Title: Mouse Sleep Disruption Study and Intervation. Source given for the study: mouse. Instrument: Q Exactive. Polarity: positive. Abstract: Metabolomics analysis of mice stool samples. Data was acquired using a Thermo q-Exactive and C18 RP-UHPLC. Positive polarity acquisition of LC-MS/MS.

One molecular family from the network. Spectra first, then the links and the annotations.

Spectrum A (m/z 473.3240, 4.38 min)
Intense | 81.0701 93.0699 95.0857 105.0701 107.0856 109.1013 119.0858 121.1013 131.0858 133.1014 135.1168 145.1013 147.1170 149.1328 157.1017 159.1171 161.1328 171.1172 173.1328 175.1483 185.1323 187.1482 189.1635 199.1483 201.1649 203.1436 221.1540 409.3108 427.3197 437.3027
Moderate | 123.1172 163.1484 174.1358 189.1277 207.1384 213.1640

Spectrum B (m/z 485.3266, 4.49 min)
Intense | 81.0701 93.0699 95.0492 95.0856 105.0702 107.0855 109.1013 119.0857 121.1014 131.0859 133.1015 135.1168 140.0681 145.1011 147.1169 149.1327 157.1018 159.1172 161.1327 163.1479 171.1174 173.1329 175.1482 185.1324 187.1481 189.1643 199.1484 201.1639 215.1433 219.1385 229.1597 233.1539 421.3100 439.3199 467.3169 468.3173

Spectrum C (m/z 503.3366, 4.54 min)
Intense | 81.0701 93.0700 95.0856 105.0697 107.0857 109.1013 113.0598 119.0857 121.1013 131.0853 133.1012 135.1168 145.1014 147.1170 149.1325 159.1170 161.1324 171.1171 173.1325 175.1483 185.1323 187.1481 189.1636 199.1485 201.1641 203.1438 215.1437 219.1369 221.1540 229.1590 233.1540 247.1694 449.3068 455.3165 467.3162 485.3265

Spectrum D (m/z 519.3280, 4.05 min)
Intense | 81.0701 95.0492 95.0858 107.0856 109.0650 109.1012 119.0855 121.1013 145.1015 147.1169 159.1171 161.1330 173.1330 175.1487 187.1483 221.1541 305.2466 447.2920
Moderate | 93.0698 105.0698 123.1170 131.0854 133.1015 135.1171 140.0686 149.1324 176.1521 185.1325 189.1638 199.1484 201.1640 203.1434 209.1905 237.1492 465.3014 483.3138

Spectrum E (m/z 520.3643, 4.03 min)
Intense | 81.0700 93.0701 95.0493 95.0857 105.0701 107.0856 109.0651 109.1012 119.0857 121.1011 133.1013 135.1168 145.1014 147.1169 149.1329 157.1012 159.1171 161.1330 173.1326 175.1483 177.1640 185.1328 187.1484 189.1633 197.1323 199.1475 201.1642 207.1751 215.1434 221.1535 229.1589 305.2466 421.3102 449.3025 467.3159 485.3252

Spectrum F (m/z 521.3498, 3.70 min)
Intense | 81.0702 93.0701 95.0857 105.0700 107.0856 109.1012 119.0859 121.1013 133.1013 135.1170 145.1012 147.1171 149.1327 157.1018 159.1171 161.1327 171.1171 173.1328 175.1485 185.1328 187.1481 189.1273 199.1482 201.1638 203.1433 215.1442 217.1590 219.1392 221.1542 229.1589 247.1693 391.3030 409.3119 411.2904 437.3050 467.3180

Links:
C = B +H2O (18.0100)
F = C +H2O (18.0132)
E = C +H3N (17.0277)
D = C +O (15.9914)
B = A +C (12.0025)

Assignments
C: Formula C30H46O6, ion [M+H]+. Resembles ilexgeninA (CC1CCC2(C(=O)O)CCC3(C)C(=CCC4C5(C)CCC(O)C(C)(C(=O)O)C5CCC43C)C2C1(C)O) but not peak for peak; possibly an isomer.
B: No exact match. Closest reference: ilexgeninA, CC1CCC2(C(=O)O)CCC3(C)C(=CCC4C5(C)CCC(O)C(C)(C(=O)O)C5CCC43C)C2C1(C)O ([M+H]+ 503.3367), shifted by -18.0106 (-H2O). 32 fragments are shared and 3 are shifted. That gives C30H45O5+. Reads as water lost: an anhydro form, or an in-source dehydration ion of the same compound. The formula is firmer than the structure.
F: Assigned ions: 175.1485 C13H19+, 173.1328 C13H17+. C30H49O7+; most likely C30H48O7 as [M+H]+. No structure assigned.
E: C30H50NO6+; most likely C30H46O6 as [M+NH4]+. No structure assigned.
D: Propagated from C (+O): C30H46O7 as [M+H]+. Suggests an extra oxygen (hydroxylated or oxidized form).
A: Assigned ions: 173.1328 C13H17+, 161.1328 C12H17+, 159.1171 C12H15+, 119.0858 C9H11+. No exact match. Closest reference: Asiatic Acid, CC1CCC2(C(=O)O)CCC3(C)C(=CCC4C5(C)CC(O)C(O)C(C)(CO)C5CCC43C)C2C1C ([M+H-H2O]+ 471.3469), shifted by +1.9793 (+O -CH2). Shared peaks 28, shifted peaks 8. Ion formula C29H45O5+. The link is tentative.
